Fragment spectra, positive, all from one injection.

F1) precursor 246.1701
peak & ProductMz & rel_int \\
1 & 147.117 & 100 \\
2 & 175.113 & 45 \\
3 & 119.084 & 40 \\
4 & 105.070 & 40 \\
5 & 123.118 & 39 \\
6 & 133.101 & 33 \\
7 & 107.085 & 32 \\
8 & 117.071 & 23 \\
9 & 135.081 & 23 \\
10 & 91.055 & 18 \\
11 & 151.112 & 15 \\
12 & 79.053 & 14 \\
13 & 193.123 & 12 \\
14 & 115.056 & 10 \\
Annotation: C12H24NO4+; most likely C12H20O4 as [M+NH4]+. No structure assigned. Eluted at 1.7 min.
Ranked candidates for C12H20O4 [M+NH4]+: 0.13 CC(C)(O)C=CC1=CC(O)C(C)(O)CC1O; 0.87 something else
Peak formulas, by exact mass: 79.053 C6H7+; 91.055 C7H7+; 105.070 C8H9+; 107.085 C8H11+; 115.056 C9H7+; 117.071 C9H9+; 123.118 C9H15+; 133.101 C10H13+; 135.081 C9H11O+; 147.117 C11H15+ (CH9NO4 lost); 151.112 C10H15O+ (C2H9NO3 lost); 175.113 C12H15O+ (H9NO3 lost); 193.123 C12H17O2+ (2 H2O + NH3 lost)

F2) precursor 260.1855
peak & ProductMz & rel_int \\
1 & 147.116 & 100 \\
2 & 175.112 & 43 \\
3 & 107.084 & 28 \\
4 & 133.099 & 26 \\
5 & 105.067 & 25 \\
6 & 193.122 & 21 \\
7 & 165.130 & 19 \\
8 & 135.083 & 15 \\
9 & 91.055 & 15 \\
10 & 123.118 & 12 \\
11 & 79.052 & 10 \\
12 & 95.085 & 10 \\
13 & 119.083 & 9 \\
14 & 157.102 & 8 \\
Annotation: Ion formula C13H26NO4+; adduct and structure open. Eluted at 2.1 min.
Ranked candidates for C13H22O4 [M+NH4]+: 0.15 COC(C)(C)C=CC1=CC(O)C(C)(O)CC1O; 0.85 something else
Peak formulas, by exact mass: 91.055 C7H7+; 95.085 C7H11+; 107.084 C8H11+; 123.118 C9H15+; 133.099 C10H13+; 147.116 C11H15+; 157.102 C12H13+; 175.112 C12H15O+ (CH11NO3 lost); 193.122 C12H17O2+ (CH9NO2 lost)

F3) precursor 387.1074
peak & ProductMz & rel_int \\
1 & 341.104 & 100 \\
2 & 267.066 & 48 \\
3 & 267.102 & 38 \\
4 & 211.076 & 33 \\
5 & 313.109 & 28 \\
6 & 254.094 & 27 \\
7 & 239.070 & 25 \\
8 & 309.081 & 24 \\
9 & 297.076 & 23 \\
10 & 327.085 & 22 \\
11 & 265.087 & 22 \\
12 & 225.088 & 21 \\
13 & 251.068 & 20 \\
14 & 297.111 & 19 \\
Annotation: C20H19O8+; most likely C20H18O8 as [M+H]+. No structure assigned. Class: Benzene and substituted derivatives. Eluted at 2.7 min.
Ranked candidates for C20H18O8 [M+H]+: 0.30 Terphenolide, COc1cc(-c2ccc(O)cc2)c(OC)c(O)c1C1=CC(=O)OC1CC(=O)O; 0.10 COc1c(C2=CC(=O)CC(OC)C(=O)O2)cc(O)c(-c2ccc(O)cc2)c1O; 0.04 COc1cc(C2=CC(=O)OC2CC(=O)O)c(OC)c(O)c1-c1ccc(O)cc1; 0.56 something else
Peak formulas, by exact mass: 211.076 C14H11O2+; 239.070 C15H11O3+; 251.068 C16H11O3+; 265.087 C17H13O3+; 267.066 C16H11O4+; 267.102 C17H15O3+; 297.076 C17H13O5+ (C3H6O3 lost); 297.111 C18H17O4+ (C2H2O4 lost); 313.109 C18H17O5+ (C2H2O3 lost); 327.085 C18H15O6+ (C2H4O2 lost); 341.104 C19H17O6+ (CH2O2 lost)

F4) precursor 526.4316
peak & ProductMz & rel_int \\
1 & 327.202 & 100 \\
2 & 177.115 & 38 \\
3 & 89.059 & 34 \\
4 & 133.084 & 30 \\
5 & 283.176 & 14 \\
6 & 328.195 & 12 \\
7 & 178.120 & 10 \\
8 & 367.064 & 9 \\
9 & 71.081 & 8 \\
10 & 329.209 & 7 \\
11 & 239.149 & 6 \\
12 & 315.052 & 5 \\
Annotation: Ion formula C27H60NO8+; adduct and structure open. Eluted at 4.4 min.
Peak formulas, by exact mass: 239.149 C10H23O6+; 283.176 C12H27O7+; 327.202 C14H31O8+; 328.195 C13H30NO8+

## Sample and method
Instrument: Maxis II HD Bruker q-TOF
Sample metadata: material: 5-[(E)-3-hydroxy-3-methylbut-1-enyl]-2-methylcyclohex-5-ene-1,2,4-triol; run type: standard
Title: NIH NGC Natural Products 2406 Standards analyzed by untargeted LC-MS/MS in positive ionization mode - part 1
